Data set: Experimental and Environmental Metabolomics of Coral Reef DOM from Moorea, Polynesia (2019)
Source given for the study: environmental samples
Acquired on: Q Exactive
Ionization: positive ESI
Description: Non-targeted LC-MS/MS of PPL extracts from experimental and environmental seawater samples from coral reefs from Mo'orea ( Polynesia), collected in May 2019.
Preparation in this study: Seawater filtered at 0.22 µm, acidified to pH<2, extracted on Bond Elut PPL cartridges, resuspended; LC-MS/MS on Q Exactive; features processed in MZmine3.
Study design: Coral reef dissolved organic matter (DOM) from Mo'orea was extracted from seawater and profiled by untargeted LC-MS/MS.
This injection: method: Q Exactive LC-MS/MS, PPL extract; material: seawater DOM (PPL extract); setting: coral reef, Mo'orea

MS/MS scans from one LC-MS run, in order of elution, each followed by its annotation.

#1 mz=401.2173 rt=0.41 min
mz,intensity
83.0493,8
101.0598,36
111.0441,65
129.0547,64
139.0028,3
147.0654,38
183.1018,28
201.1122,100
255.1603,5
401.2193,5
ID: Ion formula C20H33O8+; adduct and structure open. Likely class: Carboxylic acids and derivatives.
Assigned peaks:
401.2193 precursor
255.1603 C14H23O4+
201.1122 C10H17O4+
183.1018 C10H15O3+
147.0654 C6H11O4+
129.0547 C6H9O3+
111.0441 C6H7O2+
101.0598 C5H9O2+
83.0493 C5H7O+

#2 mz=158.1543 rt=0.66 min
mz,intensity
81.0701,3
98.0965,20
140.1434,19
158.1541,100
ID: Likely formula C9H19NO ([M+H]+, ion C9H20NO+).
Assigned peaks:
158.1541 precursor
140.1434 C9H18N+ (H2O lost)
98.0965 C6H12N+ (C3H8O lost)
81.0701 C6H9+ (C3H11NO lost)

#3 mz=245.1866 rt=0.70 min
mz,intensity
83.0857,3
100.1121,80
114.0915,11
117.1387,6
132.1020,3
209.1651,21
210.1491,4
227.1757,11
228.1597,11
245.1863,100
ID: Ion formula C12H25N2O3+; adduct and structure open.
Assigned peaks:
245.1863 precursor
228.1597 C12H22NO3+ (NH3 lost)
227.1757 C12H23N2O2+ (H2O lost)
210.1491 C12H20NO2+ (H2O + NH3 lost)
209.1651 C12H21N2O+ (2 H2O lost)
117.1387 C6H17N2+
114.0915 C6H12NO+
100.1121 C6H14N+
83.0857 C6H11+

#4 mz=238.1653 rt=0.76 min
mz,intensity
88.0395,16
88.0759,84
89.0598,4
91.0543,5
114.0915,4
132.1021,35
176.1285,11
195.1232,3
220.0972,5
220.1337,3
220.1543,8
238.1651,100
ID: Ion formula C10H24NO5+; adduct and structure open.
Assigned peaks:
238.1651 precursor
220.1543 C10H22NO4+ (H2O lost)
176.1285 C8H18NO3+ (C2H6O2 lost)
132.1021 C6H14NO2+
114.0915 C6H12NO+
91.0543 C7H7+
89.0598 C4H9O2+
88.0759 C4H10NO+
88.0395 C3H6NO2+

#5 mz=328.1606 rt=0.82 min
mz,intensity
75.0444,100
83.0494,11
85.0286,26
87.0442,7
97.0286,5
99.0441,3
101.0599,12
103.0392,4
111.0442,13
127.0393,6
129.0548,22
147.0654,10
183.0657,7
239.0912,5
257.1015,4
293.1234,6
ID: Likely formula C12H22O9 ([M+NH4]+, ion C12H26NO9+).
Assigned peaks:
293.1234 C12H21O8+ (H2O + NH3 lost)
239.0912 C12H15O5+ (H11NO4 lost)
183.0657 C9H11O4+
147.0654 C6H11O4+
129.0548 C6H9O3+
127.0393 C6H7O3+
111.0442 C6H7O2+
103.0392 C4H7O3+
101.0599 C5H9O2+
97.0286 C5H5O2+
87.0442 C4H7O2+
85.0286 C4H5O2+
83.0494 C5H7O+
75.0444 C3H7O2+
